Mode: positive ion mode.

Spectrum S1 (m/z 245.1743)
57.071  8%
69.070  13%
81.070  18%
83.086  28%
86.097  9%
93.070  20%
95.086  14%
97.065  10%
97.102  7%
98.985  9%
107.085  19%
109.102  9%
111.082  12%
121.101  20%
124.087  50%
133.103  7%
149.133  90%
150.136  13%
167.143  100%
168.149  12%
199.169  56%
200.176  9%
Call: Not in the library, but it fragments like Dodecanedioic acid (O=C(O)CCCCCCCCCCC(=O)O) offset by +14.0157 = +CH2. 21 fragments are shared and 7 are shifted. Likely C13H24O4, observed as [M+H]+. The scaffold is a hypothesis. It comes off at 285 s.
Assigned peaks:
  57.071 C4H9+
  69.070 C5H9+
  81.070 C6H9+
  83.086 C6H11+
  93.070 C7H9+
  95.086 C7H11+
  97.065 C6H9O+
  97.102 C7H13+
  107.085 C8H11+
  109.102 C8H13+
  111.082 C7H11O+
  121.101 C9H13+
  149.133 C11H17+ (C2H8O4 lost)
  167.143 C11H19O+ (C2H6O3 lost)
  199.169 C12H23O2+ (CH2O2 lost)

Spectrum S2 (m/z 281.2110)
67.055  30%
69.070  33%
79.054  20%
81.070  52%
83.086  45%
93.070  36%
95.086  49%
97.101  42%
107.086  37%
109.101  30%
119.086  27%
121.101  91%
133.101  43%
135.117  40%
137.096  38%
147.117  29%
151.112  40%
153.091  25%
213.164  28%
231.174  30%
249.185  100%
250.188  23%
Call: The ion is C17H29O3+. Confidence 1.00. It comes off at 279 s.
Assigned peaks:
  67.055 C5H7+
  69.070 C5H9+
  79.054 C6H7+
  81.070 C6H9+
  83.086 C6H11+
  93.070 C7H9+
  95.086 C7H11+
  97.101 C7H13+
  107.086 C8H11+
  109.101 C8H13+
  119.086 C9H11+
  121.101 C9H13+
  133.101 C10H13+
  135.117 C10H15+
  137.096 C9H13O+
  147.117 C11H15+
  151.112 C10H15O+
  153.091 C9H13O2+
  213.164 C16H21+ (CH8O3 lost)
  231.174 C16H23O+ (CH6O2 lost)
  249.185 C16H25O2+ (CH4O lost)

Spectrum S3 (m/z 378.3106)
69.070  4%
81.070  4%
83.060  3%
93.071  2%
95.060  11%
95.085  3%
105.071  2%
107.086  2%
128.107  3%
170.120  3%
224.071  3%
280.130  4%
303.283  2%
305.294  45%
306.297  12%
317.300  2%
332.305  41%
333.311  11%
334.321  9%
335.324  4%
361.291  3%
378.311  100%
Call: Ion C22H40N3O2+, likely [M+H]+ of C22H39N3O2; structure open. Class: Carboxylic acids and derivatives. Confidence 0.93. It comes off at 275 s.
Assigned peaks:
  69.070 C5H9+
  81.070 C6H9+
  83.060 C4H7N2+
  93.071 C7H9+
  95.060 C5H7N2+
  95.085 C7H11+
  105.071 C8H9+
  107.086 C8H11+
  128.107 C7H14NO+
  305.294 C20H37N2+ (C2H3NO2 lost)
  332.305 C21H38N3+ (CH2O2 lost)
  334.321 C21H40N3+ (CO2 lost)
  378.311 C22H40N3O2+ (precursor)
Structure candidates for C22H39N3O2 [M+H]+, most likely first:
  CCCCCCCCCCCCCCCC1NC(C(=O)O)Cc2[nH]cnc21 (in silico), p=0.19
  not listed, p=0.81

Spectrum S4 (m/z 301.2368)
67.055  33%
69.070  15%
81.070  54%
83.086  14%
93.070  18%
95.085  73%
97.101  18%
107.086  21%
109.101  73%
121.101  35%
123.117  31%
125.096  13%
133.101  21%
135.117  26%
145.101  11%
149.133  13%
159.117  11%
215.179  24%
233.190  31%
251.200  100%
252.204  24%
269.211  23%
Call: Ion C17H33O4+, likely [M+H]+ of C17H32O4; structure open. Class: Fatty Acyls. Confidence 0.98. It comes off at 294 s.
Assigned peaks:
  67.055 C5H7+
  69.070 C5H9+
  81.070 C6H9+
  83.086 C6H11+
  93.070 C7H9+
  95.085 C7H11+
  97.101 C7H13+
  107.086 C8H11+
  109.101 C8H13+
  121.101 C9H13+
  123.117 C9H15+
  125.096 C8H13O+
  133.101 C10H13+
  135.117 C10H15+
  145.101 C11H13+
  149.133 C11H17+
  159.117 C12H15+
  215.179 C16H23+ (CH10O4 lost)
  233.190 C16H25O+ (CH8O3 lost)
  251.200 C16H27O2+ (CH6O2 lost)
  269.211 C16H29O3+ (CH4O lost)
Structure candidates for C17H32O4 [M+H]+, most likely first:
  methyl 16-hydroxy-9-oxohexadecanoate, COC(=O)CCCCCCCC(=O)CCCCCCCO, p=0.49
  methyl 16-hydroxy-8-oxohexadecanoate, COC(=O)CCCCCCC(=O)CCCCCCCCO, p=0.05
  not listed, p=0.46

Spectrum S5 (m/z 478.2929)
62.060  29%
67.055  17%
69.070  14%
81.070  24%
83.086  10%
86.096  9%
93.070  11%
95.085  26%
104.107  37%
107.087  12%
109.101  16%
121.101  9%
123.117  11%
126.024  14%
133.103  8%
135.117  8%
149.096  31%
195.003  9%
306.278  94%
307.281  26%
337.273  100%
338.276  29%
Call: The ion is C23H45NO7P+. Class: Glycerophospholipids. Confidence 0.97. It comes off at 305 s.
Assigned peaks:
  62.060 C2H8NO+
  67.055 C5H7+
  69.070 C5H9+
  81.070 C6H9+
  83.086 C6H11+
  86.096 C5H12N+
  93.070 C7H9+
  95.085 C7H11+
  104.107 C5H14NO+
  107.087 C8H11+
  109.101 C8H13+
  121.101 C9H13+
  123.117 C9H15+
  135.117 C10H15+
  149.096 C10H13O+
  306.278 C20H36NO+
  337.273 C21H37O3+

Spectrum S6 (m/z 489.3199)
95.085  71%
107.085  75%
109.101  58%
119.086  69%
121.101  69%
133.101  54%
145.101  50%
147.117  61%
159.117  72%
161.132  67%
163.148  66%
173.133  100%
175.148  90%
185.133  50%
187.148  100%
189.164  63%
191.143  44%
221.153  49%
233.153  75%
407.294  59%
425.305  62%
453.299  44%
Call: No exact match. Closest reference: ilexgeninA, CC1CCC2(C(=O)O)CCC3(C)C(=CCC4C5(C)CCC(O)C(C)(C(=O)O)C5CCC43C)C2C1(C)O ([M+H]+ 503.3367), shifted by -14.0157 (-CH2). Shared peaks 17, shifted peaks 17. Likely C29H44O6, observed as [M+H]+. The link is tentative. It comes off at 272 s.
Assigned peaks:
  95.085 C7H11+
  107.085 C8H11+
  109.101 C8H13+
  119.086 C9H11+
  121.101 C9H13+
  133.101 C10H13+
  145.101 C11H13+
  147.117 C11H15+
  159.117 C12H15+
  161.132 C12H17+
  163.148 C12H19+
  173.133 C13H17+
  175.148 C13H19+
  185.133 C14H17+
  187.148 C14H19+
  189.164 C14H21+
  221.153 C14H21O2+
  233.153 C15H21O2+
  407.294 C28H39O2+ (CH6O4 lost)
  425.305 C28H41O3+ (CH2O2 + H2O lost)
  453.299 C29H41O4+ (2 H2O lost)

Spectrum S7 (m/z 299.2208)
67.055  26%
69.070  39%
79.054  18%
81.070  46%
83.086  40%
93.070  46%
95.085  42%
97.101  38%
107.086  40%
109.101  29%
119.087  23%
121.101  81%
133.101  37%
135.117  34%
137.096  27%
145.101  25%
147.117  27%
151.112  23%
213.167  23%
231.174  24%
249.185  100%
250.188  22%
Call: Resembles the [M+H]+ spectrum of Rangiformic acid (CCCCCCCCCCCCCCC(C(=O)OC)C(CC(=O)O)C(=O)O, m/z 387.2741); the precursor differs by -C4H8O2. 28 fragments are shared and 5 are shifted. Likely C17H30O4, observed as [M+H]+. The link is tentative. It comes off at 278 s.
Assigned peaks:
  67.055 C5H7+
  69.070 C5H9+
  79.054 C6H7+
  81.070 C6H9+
  83.086 C6H11+
  93.070 C7H9+
  95.085 C7H11+
  97.101 C7H13+
  107.086 C8H11+
  109.101 C8H13+
  121.101 C9H13+
  133.101 C10H13+
  135.117 C10H15+
  137.096 C9H13O+
  147.117 C11H15+
  231.174 C16H23O+ (CH8O3 lost)
  249.185 C16H25O2+ (CH6O2 lost)

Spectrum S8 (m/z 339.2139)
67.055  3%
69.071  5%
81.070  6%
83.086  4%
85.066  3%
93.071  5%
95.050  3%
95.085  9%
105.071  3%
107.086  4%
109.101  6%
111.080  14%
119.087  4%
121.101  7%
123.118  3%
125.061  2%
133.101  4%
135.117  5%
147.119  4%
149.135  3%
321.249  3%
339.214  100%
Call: Ion C17H32NaO5+, likely [M+Na]+ of C17H32O5; structure open. Class: Fatty Acyls. This ion alone may not settle the call. Confidence 0.92. It comes off at 278 s.
Assigned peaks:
  67.055 C5H7+
  69.071 C5H9+
  81.070 C6H9+
  83.086 C6H11+
  85.066 C5H9O+
  93.071 C7H9+
  95.050 C6H7O+
  95.085 C7H11+
  105.071 C8H9+
  107.086 C8H11+
  109.101 C8H13+
  111.080 C7H11O+
  119.087 C9H11+
  121.101 C9H13+
  123.118 C9H15+
  125.061 C7H9O2+
  133.101 C10H13+
  135.117 C10H15+
  339.214 C17H32NaO5+ (precursor)

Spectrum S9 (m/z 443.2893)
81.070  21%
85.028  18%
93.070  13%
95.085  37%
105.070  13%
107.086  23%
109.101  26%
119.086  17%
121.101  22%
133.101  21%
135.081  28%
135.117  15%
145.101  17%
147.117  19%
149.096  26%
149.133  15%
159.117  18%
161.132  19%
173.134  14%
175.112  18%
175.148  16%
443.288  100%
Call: C26H39N2O4+ fits the precursor and fragments; [M+H]+ of C26H38N2O4. Structure not assigned. It comes off at 281 s.
Assigned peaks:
  81.070 C6H9+
  85.028 C4H5O2+
  93.070 C7H9+
  95.085 C7H11+
  105.070 C8H9+
  107.086 C8H11+
  109.101 C8H13+
  119.086 C9H11+
  121.101 C9H13+
  133.101 C10H13+
  135.081 C9H11O+
  135.117 C10H15+
  145.101 C11H13+
  147.117 C11H15+
  149.096 C10H13O+
  149.133 C11H17+
  159.117 C12H15+
  161.132 C12H17+
  175.112 C12H15O+
  175.148 C13H19+
  443.288 C26H39N2O4+ (precursor)

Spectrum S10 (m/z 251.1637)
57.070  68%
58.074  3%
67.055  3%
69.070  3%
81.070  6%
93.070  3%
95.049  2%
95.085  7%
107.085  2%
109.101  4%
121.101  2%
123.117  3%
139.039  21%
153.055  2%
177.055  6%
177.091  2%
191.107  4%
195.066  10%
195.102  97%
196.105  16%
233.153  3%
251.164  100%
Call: Tentative: 3,5-Di-Tert-Butyl-4-Hydroxybenzoic Acid (C15H22O3, [M+H]+), c1(O)c(C(C)(C)C)cc(C(=O)O)cc1C(C)(C)C, or a close isomer. (Benzenoids / Benzene and substituted derivatives). It comes off at 298 s.
Assigned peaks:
  57.070 C4H9+
  95.049 C6H7O+
  139.039 C7H7O3+
  177.091 C11H13O2+ (C4H10O lost)
  195.102 C11H15O3+ (C4H8 lost)
  233.153 C15H21O2+ (H2O lost)
  251.164 C15H23O3+ (precursor)

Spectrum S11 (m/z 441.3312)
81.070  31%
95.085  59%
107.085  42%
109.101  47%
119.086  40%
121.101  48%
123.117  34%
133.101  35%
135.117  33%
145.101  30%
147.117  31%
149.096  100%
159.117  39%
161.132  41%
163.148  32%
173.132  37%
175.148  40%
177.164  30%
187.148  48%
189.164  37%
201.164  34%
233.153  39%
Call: Formula only (level 4): C27H46O3, [M+Na]+. It comes off at 305 s.
Assigned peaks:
  81.070 C6H9+
  95.085 C7H11+
  107.085 C8H11+
  109.101 C8H13+
  119.086 C9H11+
  121.101 C9H13+
  123.117 C9H15+
  133.101 C10H13+
  135.117 C10H15+
  145.101 C11H13+
  147.117 C11H15+
  149.096 C10H13O+
  159.117 C12H15+
  161.132 C12H17+
  163.148 C12H19+
  173.132 C13H17+
  175.148 C13H19+
  177.164 C13H21+
  187.148 C14H19+
  189.164 C14H21+
  201.164 C15H21+

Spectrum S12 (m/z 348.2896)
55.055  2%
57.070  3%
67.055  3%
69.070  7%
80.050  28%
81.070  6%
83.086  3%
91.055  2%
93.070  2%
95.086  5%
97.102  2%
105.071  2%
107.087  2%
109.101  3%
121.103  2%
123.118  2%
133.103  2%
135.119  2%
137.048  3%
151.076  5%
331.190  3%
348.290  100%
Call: The ion is C22H38NO2+. Confidence 1.00. It comes off at 298 s.
Assigned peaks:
  55.055 C4H7+
  57.070 C4H9+
  67.055 C5H7+
  69.070 C5H9+
  80.050 C5H6N+
  81.070 C6H9+
  83.086 C6H11+
  91.055 C7H7+
  93.070 C7H9+
  95.086 C7H11+
  97.102 C7H13+
  105.071 C8H9+
  107.087 C8H11+
  109.101 C8H13+
  121.103 C9H13+
  123.118 C9H15+
  151.076 C9H11O2+
  348.290 C22H38NO2+ (precursor)
Structure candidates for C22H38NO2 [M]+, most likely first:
  17-pyridin-1-ium-1-ylheptadecanoic acid, O=C(O)CCCCCCCCCCCCCCCC[n+]1ccccc1, p=0.11
  not listed, p=0.89

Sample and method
Organism or sample type: Mus musculus
Instrument: Q-Exactive
Preparation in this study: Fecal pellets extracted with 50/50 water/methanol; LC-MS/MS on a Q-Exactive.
Run details: material: feces; treatment: room air control; cage: 11; dose: 4 weeks; setting: On counter; time: collection 1; latitude and longitude as deposited: 32.84 N, 117.26 W; genotype: LDLR knockout; extract: 50/50 water/methanol; medium: high-fat diet
Title: Mouse Fecal Metabolites
Accession: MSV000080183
